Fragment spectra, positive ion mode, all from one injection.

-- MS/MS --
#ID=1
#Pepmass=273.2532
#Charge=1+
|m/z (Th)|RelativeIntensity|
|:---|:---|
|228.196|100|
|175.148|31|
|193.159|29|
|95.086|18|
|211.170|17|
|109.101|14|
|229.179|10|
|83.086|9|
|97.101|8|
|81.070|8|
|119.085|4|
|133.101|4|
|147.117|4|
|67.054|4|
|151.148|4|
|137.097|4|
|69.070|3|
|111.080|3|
Ion formula C15H33N2O2+; adduct and structure open. This ion alone may not settle the call. Confidence 0.95.
Assigned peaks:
- 81.070 = C6H9+ loss of C9H24N2O2
- 83.086 = C6H11+ loss of C9H22N2O2
- 95.086 = C7H11+ loss of C8H22N2O2
- 97.101 = C7H13+ loss of C8H20N2O2
- 109.101 = C8H13+ loss of C7H20N2O2
- 119.085 = C9H11+ loss of C6H22N2O2
- 133.101 = C10H13+ loss of C5H20N2O2
- 228.196 = C13H26NO2+ loss of C2H7N

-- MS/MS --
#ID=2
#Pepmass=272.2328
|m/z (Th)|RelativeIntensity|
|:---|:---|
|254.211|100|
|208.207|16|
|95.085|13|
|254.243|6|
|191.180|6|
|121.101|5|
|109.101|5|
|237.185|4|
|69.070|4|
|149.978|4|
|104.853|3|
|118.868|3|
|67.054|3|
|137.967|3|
No annotation.

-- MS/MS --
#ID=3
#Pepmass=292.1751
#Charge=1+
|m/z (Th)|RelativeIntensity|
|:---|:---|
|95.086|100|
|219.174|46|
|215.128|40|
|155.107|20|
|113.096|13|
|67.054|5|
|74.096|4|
Likely formula C13H22O6 ([M+NH4]+, ion C13H26NO6+). Class: Carboxylic acids and derivatives. Confidence 0.96.
Assigned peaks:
- 67.054 = C5H7+
- 95.086 = C7H11+ loss of C6H15NO6
- 113.096 = C7H13O+ loss of C6H13NO5
- 155.107 = C9H15O2+ loss of C4H11NO4
- 215.128 = C11H19O4+ loss of C2H7NO2

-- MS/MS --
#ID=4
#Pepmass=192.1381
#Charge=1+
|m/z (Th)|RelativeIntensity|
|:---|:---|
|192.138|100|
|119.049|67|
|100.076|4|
Ion formula C12H18NO+; adduct and structure open. Class: Benzene and substituted derivatives. Confidence 1.00.
Assigned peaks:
- 100.076 = C5H10NO+ loss of C7H8
- 119.049 = C8H7O+ loss of C4H11N
- 192.138 = C12H18NO+ (precursor)

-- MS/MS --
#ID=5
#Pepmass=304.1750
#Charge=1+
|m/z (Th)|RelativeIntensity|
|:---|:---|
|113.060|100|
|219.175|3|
Ion formula C14H26NO6+; adduct and structure open. Class: Carboxylic acids and derivatives. Confidence 0.92.
Assigned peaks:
- 113.060 = C6H9O2+ loss of C8H17NO4

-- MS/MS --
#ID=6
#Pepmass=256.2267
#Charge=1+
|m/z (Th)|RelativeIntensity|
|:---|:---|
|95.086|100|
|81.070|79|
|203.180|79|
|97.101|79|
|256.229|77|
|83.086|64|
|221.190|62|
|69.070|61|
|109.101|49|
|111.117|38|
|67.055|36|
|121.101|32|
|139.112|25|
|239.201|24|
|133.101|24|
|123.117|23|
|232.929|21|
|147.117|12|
Ion formula C15H30NO2+; adduct and structure open. Confidence 0.99.
Assigned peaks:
- 67.055 = C5H7+ loss of C10H23NO2
- 69.070 = C5H9+ loss of C10H21NO2
- 81.070 = C6H9+ loss of C9H21NO2
- 83.086 = C6H11+ loss of C9H19NO2
- 95.086 = C7H11+ loss of C8H19NO2
- 97.101 = C7H13+ loss of C8H17NO2
- 109.101 = C8H13+ loss of C7H17NO2
- 111.117 = C8H15+ loss of C7H15NO2
- 121.101 = C9H13+ loss of C6H17NO2
- 123.117 = C9H15+ loss of C6H15NO2
- 133.101 = C10H13+ loss of C5H17NO2
- 139.112 = C9H15O+ loss of C6H15NO
- 203.180 = C15H23+ loss of 2 H2O + NH3
- 221.190 = C15H25O+ loss of H2O + NH3
- 239.201 = C15H27O2+ loss of NH3
- 256.229 = C15H30NO2+ (precursor)

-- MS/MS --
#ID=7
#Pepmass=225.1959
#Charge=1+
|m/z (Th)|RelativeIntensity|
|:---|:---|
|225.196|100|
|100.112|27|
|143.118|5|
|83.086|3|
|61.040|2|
[M+H]+ of C13H24N2O: Dicyclohexylurea, O=C(NC1CCCCC1)NC1CCCCC1. Class: Organic carbonic acids and derivatives. Confidence 0.98.
Assigned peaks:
- 83.086 = C6H11+ loss of C7H14N2O
- 100.112 = C6H14N+ loss of C7H11NO
- 143.118 = C7H15N2O+ loss of C6H10
- 225.196 = C13H25N2O+ (precursor)
Chance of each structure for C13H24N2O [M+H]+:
- Dicyclohexylurea, O=C(NC1CCCCC1)NC1CCCCC1: 0.98
- not listed: 0.02

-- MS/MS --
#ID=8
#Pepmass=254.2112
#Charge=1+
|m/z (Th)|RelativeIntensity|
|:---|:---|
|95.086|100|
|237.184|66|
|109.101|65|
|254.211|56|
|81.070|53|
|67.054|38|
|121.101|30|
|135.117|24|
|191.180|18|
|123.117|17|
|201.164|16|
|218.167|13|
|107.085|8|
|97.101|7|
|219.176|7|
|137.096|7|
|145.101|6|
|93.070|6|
Ion formula C15H28NO2+; adduct and structure open. Confidence 0.97. May be an in-source fragment of scan 2.
Assigned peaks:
- 67.054 = C5H7+ loss of C10H21NO2
- 81.070 = C6H9+ loss of C9H19NO2
- 93.070 = C7H9+ loss of C8H19NO2
- 95.086 = C7H11+ loss of C8H17NO2
- 97.101 = C7H13+ loss of C8H15NO2
- 107.085 = C8H11+ loss of C7H17NO2
- 109.101 = C8H13+ loss of C7H15NO2
- 121.101 = C9H13+ loss of C6H15NO2
- 123.117 = C9H15+ loss of C6H13NO2
- 135.117 = C10H15+ loss of C5H13NO2
- 137.096 = C9H13O+ loss of C6H15NO
- 191.180 = C14H23+ loss of CH5NO2
- 201.164 = C15H21+ loss of 2 H2O + NH3
- 218.167 = C15H22O+•
- 237.184 = C15H25O2+ loss of NH3
- 254.211 = C15H28NO2+ (precursor)

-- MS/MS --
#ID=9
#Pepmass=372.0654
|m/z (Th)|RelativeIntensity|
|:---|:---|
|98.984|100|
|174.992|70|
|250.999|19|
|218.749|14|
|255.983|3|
No confident match or formula.

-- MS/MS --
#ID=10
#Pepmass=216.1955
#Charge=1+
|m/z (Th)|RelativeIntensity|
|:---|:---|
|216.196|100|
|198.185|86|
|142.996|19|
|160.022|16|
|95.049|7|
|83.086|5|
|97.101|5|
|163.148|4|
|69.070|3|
Ion formula C12H26NO2+; adduct and structure open. Confidence 1.00.
Assigned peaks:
- 83.086 = C6H11+ loss of C6H15NO2
- 95.049 = C6H7O+ loss of C6H19NO
- 97.101 = C7H13+ loss of C5H13NO2
- 163.148 = C12H19+ loss of 2 H2O + NH3
- 198.185 = C12H24NO+ loss of H2O
- 216.196 = C12H26NO2+ (precursor)

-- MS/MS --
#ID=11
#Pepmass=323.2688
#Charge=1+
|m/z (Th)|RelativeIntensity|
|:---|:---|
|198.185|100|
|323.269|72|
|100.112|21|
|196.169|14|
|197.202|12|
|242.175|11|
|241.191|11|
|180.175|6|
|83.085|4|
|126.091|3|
Ion formula C19H35N2O2+; adduct and structure open. Confidence 0.91.
Assigned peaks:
- 100.112 = C6H14N+
- 180.175 = C12H22N+ loss of C7H13NO2
- 196.169 = C12H22NO+ loss of C7H13NO
- 197.202 = C12H25N2+ loss of C7H10O2
- 198.185 = C12H24NO+ loss of C7H11NO
- 241.191 = C13H25N2O2+ loss of C6H10
- 323.269 = C19H35N2O2+ (precursor)

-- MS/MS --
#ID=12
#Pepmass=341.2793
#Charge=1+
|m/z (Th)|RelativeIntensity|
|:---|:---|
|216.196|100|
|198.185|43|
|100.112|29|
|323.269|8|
[M+H]+ of CUDA (internal standard) (C19H36N2O3); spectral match. O=C(O)CCCCCCCCCCCNC(=O)NC1CCCCC1 The spectrum does not place double bonds or branches. Class: Fatty Acyls.
Assigned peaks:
- 100.112 = C6H14N+
- 198.185 = C12H24NO+ loss of C7H13NO2
- 216.196 = C12H26NO2+ loss of C7H11NO
- 323.269 = C19H35N2O2+ loss of H2O

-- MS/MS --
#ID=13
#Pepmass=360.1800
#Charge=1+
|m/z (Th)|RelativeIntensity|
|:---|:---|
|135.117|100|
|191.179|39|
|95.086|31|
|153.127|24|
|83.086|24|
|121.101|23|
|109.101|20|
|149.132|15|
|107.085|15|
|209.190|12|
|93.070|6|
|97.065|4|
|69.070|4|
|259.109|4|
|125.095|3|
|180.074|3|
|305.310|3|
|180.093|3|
Precursor ion composition C20H26NO5+; no structure assigned.
Assigned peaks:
- 69.070 = C5H9+
- 83.086 = C6H11+
- 93.070 = C7H9+
- 95.086 = C7H11+
- 97.065 = C6H9O+
- 107.085 = C8H11+
- 109.101 = C8H13+
- 121.101 = C9H13+
- 135.117 = C10H15+
- 149.132 = C11H17+
- 153.127 = C10H17O+
- 191.179 = C14H23+ loss of C6H3NO5

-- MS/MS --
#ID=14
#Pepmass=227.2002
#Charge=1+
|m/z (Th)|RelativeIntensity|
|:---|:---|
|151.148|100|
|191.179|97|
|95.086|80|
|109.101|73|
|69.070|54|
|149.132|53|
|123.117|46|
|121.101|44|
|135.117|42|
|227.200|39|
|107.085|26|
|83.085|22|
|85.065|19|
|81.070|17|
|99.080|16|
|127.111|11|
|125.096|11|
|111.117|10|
Likely formula C14H26O2 ([M+H]+, ion C14H27O2+). Confidence 0.96.
Assigned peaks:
- 69.070 = C5H9+ loss of C9H18O2
- 81.070 = C6H9+ loss of C8H18O2
- 83.085 = C6H11+ loss of C8H16O2
- 85.065 = C5H9O+ loss of C9H18O
- 95.086 = C7H11+ loss of C7H16O2
- 99.080 = C6H11O+ loss of C8H16O
- 107.085 = C8H11+ loss of C6H16O2
- 109.101 = C8H13+ loss of C6H14O2
- 111.117 = C8H15+ loss of C6H12O2
- 121.101 = C9H13+ loss of C5H14O2
- 123.117 = C9H15+ loss of C5H12O2
- 125.096 = C8H13O+ loss of C6H14O
- 127.111 = C8H15O+ loss of C6H12O
- 149.132 = C11H17+ loss of C3H10O2
- 151.148 = C11H19+ loss of C3H8O2
- 191.179 = C14H23+ loss of 2 H2O
- 227.200 = C14H27O2+ (precursor)

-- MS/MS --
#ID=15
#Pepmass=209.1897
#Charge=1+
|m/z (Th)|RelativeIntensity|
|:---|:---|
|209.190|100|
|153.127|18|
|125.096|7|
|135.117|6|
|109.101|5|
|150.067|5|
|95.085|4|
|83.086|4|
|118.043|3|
Ion formula C14H25O+; adduct and structure open. Confidence 1.00.
Assigned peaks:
- 83.086 = C6H11+ loss of C8H14O
- 95.085 = C7H11+ loss of C7H14O
- 109.101 = C8H13+ loss of C6H12O
- 125.096 = C8H13O+ loss of C6H12
- 135.117 = C10H15+ loss of C4H10O
- 153.127 = C10H17O+ loss of C4H8
- 209.190 = C14H25O+ (precursor)

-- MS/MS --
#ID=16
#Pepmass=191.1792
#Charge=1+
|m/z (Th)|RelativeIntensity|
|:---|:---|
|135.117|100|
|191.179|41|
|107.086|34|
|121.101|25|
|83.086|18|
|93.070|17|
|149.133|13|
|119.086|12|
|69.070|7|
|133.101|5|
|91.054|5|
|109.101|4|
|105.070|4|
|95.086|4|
Ion formula C14H23+; adduct and structure open. Possibly formed in the source. Confidence 1.00. May be an in-source fragment of scan 13.
Assigned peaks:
- 69.070 = C5H9+ loss of C9H14
- 83.086 = C6H11+ loss of C8H12
- 91.054 = C7H7+ loss of C7H16
- 93.070 = C7H9+ loss of C7H14
- 107.086 = C8H11+ loss of C6H12
- 119.086 = C9H11+ loss of C5H12
- 121.101 = C9H13+ loss of C5H10
- 133.101 = C10H13+ loss of C4H10
- 135.117 = C10H15+ loss of C4H8
- 149.133 = C11H17+ loss of C3H6
- 191.179 = C14H23+ (precursor)

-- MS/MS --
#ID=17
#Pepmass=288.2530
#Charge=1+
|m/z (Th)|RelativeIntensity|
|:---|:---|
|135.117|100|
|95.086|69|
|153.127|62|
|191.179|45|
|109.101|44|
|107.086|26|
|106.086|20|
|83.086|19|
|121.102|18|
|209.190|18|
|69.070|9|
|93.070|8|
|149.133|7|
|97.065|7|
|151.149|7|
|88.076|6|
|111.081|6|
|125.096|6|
Ion formula C16H34NO3+; adduct and structure open. Confidence 0.97.
Assigned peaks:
- 69.070 = C5H9+
- 83.086 = C6H11+
- 93.070 = C7H9+ loss of C9H25NO3
- 95.086 = C7H11+ loss of C9H23NO3
- 97.065 = C6H9O+ loss of C10H25NO2
- 107.086 = C8H11+ loss of C8H23NO3
- 109.101 = C8H13+ loss of C8H21NO3
- 111.081 = C7H11O+ loss of C9H23NO2
- 121.102 = C9H13+ loss of C7H21NO3
- 125.096 = C8H13O+ loss of C8H21NO2
- 135.117 = C10H15+ loss of C6H19NO3
- 149.133 = C11H17+ loss of C5H17NO3
- 151.149 = C11H19+ loss of C5H15NO3
- 153.127 = C10H17O+ loss of C6H17NO2
- 191.179 = C14H23+ loss of C2H11NO3
- 209.190 = C14H25O+ loss of C2H9NO2

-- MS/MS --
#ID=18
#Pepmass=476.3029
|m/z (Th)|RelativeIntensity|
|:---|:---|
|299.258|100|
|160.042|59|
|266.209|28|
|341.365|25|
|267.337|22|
No confident match or formula.

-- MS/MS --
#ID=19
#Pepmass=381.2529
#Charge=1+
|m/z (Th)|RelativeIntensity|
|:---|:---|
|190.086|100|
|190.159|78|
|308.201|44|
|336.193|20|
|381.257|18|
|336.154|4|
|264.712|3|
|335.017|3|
Likely formula C24H32N2O2 ([M+H]+, ion C24H33N2O2+). Class: Oxazinanes. Confidence 0.99.
Assigned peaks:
- 190.086 = C11H12NO2+ loss of C13H21N
- 190.159 = C13H20N+ loss of C11H13NO2
- 308.201 = C21H26NO+ loss of C3H7NO
- 381.257 = C24H33N2O2+ (precursor)
Chance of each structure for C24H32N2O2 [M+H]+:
- CCC(Cc1ccc(C)cc1)(C(=O)c1ccc(N2CCOCC2)cc1)N(C)C: 0.46
- CCC(Cc1cccc(C)c1)(C(=O)c1ccc(N2CCOCC2)cc1)N(C)C: 0.07
- CCC(Cc1ccccc1C)(C(=O)c1ccc(N2CCOCC2)cc1)N(C)C: 0.04
- CCCC(Cc1ccccc1)(C(=O)c1ccc(N2CCOCC2)cc1)N(C)C: 0.03
- not listed: 0.40

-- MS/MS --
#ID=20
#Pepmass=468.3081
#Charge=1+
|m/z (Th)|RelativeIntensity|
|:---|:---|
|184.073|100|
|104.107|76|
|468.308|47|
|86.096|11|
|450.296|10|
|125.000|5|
lysophosphatidylcholine; LPC 14:0; C22H46NO7P; [M+H]+.
Assigned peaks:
- 86.096 = C5H12N+
- 104.107 = C5H14NO+
- 125.000 = C2H6O4P+
- 184.073 = C5H15NO4P+
- 468.308 = C22H47NO7P+ (precursor)

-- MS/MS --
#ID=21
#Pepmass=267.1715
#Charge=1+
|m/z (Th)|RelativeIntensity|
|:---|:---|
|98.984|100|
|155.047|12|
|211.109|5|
[M+H]+ of C12H27O4P: Tributyl phosphate, CCCCOP(=O)(OCCCC)OCCCC. Class: Organic phosphoric acids and derivatives. Confidence 0.92.
Assigned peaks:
- 98.984 = H4O4P+ loss of C12H24
- 155.047 = C4H12O4P+ loss of C8H16
- 211.109 = C8H20O4P+ loss of C4H8
Chance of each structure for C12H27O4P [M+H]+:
- Tributyl phosphate, CCCCOP(=O)(OCCCC)OCCCC: 0.92
- not listed: 0.08

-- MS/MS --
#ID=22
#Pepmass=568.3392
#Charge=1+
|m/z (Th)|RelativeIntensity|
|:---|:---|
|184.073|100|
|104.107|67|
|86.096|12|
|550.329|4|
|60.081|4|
Level 3: LPC 22:6 | C30H50NO7P | [M+H]+. Double-bond position and branching are not determined.
Assigned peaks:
- 86.096 = C5H12N+
- 104.107 = C5H14NO+
- 184.073 = C5H15NO4P+
- 550.329 = C30H49NO6P+ loss of H2O

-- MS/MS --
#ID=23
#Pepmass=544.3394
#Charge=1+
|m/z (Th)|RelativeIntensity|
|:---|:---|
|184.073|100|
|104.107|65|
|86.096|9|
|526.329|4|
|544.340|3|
Fragments are those of a lysophosphatidylcholine. Mass fits LPC 20:4, C28H50NO7P, as [M+H]+. The chain is known only by its carbons and double bonds.
Assigned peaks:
- 86.096 = C5H12N+
- 104.107 = C5H14NO+
- 184.073 = C5H15NO4P+
- 526.329 = C28H49NO6P+ loss of H2O
- 544.340 = C28H51NO7P+ (precursor)

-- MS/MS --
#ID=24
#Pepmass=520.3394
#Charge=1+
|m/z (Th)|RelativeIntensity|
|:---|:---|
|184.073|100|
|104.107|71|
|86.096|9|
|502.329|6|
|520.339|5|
[M+H]+ of LPC 18:2, C26H50NO7P (rule-based lipid annotation). Double-bond position and branching are not determined.
Assigned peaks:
- 86.096 = C5H12N+
- 104.107 = C5H14NO+
- 184.073 = C5H15NO4P+
- 502.329 = C26H49NO6P+ loss of H2O
- 520.339 = C26H51NO7P+ (precursor)

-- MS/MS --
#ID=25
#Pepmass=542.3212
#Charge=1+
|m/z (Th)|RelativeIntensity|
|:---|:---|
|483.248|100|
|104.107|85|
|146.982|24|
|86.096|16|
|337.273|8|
Likely formula C26H50NO7P ([M+Na]+, ion C26H50NNaO7P+). Class: Glycerophospholipids. Confidence 0.99.
Assigned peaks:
- 86.096 = C5H12N+
- 104.107 = C5H14NO+
- 146.982 = C2H5NaO4P+
- 337.273 = C21H37O3+
- 483.248 = C23H41NaO7P+ loss of C3H9N

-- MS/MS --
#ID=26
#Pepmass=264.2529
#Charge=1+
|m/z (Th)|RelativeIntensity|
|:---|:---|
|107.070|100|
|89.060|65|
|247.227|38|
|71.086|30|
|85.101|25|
Likely formula C14H30O3 ([M+NH4]+, ion C14H34NO3+). Confidence 0.91.
Assigned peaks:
- 71.086 = C5H11+ loss of C9H23NO3
- 85.101 = C6H13+ loss of C8H21NO3
- 107.070 = C4H11O3+ loss of C10H23N
- 247.227 = C14H31O3+ loss of NH3
Chance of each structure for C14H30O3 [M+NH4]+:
- 2-(2-decoxyethoxy)ethanol, CCCCCCCCCCOCCOCCO: 0.42
- 2-[2-(8-methylnonoxy)ethoxy]ethanol, CC(C)CCCCCCCOCCOCCO: 0.05
- 2-[2-(3-methylnonoxy)ethoxy]ethanol, CCCCCCC(C)CCOCCOCCO: 0.04
- 2-[2-(7-methylnonoxy)ethoxy]ethanol, CCC(C)CCCCCCOCCOCCO: 0.03
- not listed: 0.46

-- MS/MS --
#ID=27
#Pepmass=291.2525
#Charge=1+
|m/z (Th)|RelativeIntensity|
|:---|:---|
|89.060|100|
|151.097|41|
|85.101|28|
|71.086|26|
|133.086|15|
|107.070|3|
Ion formula C16H35O4+; adduct and structure open. Class: Organooxygen compounds. Confidence 1.00.
Assigned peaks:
- 71.086 = C5H11+
- 85.101 = C6H13+
- 151.097 = C6H15O4+ loss of C10H20

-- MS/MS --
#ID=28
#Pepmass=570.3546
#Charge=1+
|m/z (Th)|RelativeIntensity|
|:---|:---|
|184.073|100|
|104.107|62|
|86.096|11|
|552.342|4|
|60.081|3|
Fragments are those of a lysophosphatidylcholine. Mass fits LPC 22:5, C30H52NO7P, as [M+H]+.
Assigned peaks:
- 86.096 = C5H12N+
- 104.107 = C5H14NO+
- 184.073 = C5H15NO4P+

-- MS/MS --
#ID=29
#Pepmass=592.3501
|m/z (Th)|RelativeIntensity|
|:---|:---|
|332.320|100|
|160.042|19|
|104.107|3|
No confident match or formula.
